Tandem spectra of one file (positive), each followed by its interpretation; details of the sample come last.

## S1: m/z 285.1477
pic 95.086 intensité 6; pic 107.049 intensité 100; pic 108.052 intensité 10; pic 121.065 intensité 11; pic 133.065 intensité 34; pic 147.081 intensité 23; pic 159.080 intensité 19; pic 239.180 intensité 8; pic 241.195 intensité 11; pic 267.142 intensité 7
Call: Composition C18H21O3+; not identified further. Confidence 1.00. Retention time: 3.2 min.
Peak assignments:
  95.086 C7H11+
  107.049 C7H7O+
  121.065 C8H9O+
  133.065 C9H9O+
  147.081 C10H11O+
  159.080 C11H11O+

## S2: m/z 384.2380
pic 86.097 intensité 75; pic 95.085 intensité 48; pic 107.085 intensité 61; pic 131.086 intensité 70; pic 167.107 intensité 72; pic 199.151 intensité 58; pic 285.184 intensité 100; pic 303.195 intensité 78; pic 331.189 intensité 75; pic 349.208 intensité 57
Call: Composition C20H34NO6+; not identified further. Confidence 0.98. Retention time: 3.1 min.
Peak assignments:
  95.085 C7H11+
  107.085 C8H11+
  131.086 C10H11+
  167.107 C10H15O2+
  285.184 C19H25O2+ (loss of CH9NO4)
  303.195 C19H27O3+ (loss of CH7NO3)
  331.189 C20H27O4+ (loss of 2 H2O + NH3)

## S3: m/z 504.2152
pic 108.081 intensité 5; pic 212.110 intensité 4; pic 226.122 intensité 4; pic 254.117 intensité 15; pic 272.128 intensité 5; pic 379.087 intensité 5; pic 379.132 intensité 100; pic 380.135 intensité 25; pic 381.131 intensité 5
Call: No annotation. Retention time: 3.2 min.

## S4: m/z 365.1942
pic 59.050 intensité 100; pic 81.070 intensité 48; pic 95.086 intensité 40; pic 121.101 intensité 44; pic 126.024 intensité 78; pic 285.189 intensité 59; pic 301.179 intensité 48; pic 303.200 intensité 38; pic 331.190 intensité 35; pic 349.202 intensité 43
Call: Composition C20H29O6+; not identified further. Confidence 0.99. Retention time: 3.3 min.
Peak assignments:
  59.050 C3H7O+
  81.070 C6H9+
  95.086 C7H11+
  121.101 C9H13+
  301.179 C19H25O3+ (loss of CH2O2 + H2O)

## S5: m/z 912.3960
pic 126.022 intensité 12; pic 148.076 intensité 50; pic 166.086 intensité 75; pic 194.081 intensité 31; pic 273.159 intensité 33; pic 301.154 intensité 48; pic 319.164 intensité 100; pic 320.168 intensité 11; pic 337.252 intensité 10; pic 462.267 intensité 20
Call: No confident match or formula. Retention time: 3.2 min.

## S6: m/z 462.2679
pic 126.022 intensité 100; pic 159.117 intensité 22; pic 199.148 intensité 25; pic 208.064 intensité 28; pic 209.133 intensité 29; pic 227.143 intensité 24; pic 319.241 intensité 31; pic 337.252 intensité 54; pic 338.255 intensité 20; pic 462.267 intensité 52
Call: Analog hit: Taurodeoxycholic acid | CC(CCC(=O)NCCS(=O)(=O)O)C1CCC2C3CCC4CC(O)CCC4(C)C3CC(O)C12C | [M+H-2H2O]+ | delta -2.0157 | -H2. That gives C26H40NO4S+. The formula is firmer than the structure. Possibly an in-source product of S5. Retention time: 3.1 min.
Peak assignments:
  126.022 C2H8NO3S+
  159.117 C12H15+
  199.148 C15H19+
  208.064 C7H14NO4S+
  209.133 C16H17+
  227.143 C16H19O+
  319.241 C24H31+
  337.252 C24H33O+
  462.267 C26H40NO4S+ (precursor)

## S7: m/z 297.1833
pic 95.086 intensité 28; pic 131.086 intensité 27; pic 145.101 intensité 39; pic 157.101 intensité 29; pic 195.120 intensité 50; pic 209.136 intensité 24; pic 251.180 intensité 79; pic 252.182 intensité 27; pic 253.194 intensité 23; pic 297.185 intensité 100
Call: Composition C20H25O2+; not identified further. Confidence 1.00. Retention time: 3.2 min.
Peak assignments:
  95.086 C7H11+
  131.086 C10H11+
  145.101 C11H13+
  157.101 C12H13+
  251.180 C19H23+ (loss of CH2O2)
  253.194 C19H25+ (loss of CO2)
  297.185 C20H25O2+ (precursor)

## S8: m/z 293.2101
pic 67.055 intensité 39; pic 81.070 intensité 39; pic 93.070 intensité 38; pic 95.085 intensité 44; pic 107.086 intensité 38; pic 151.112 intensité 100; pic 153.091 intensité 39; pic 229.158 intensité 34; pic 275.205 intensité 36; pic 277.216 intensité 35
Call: Not annotated. Retention time: 3.2 min.

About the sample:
Species: Mus musculus
Mass spectrometer: Q-Exactive
Preparation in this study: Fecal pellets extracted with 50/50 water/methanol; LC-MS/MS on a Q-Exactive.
Run details: cage: 1; dose: 8 weeks; time: collection 12; setting: In chamber; genotype: LDLR knockout; medium: high-fat diet; latitude and longitude as deposited: 32.84 N, 117.26 W; treatment: intermittent hypoxia (IHH); material: feces; extract: 50/50 water/methanol
Dataset: Mouse Fecal Metabolites
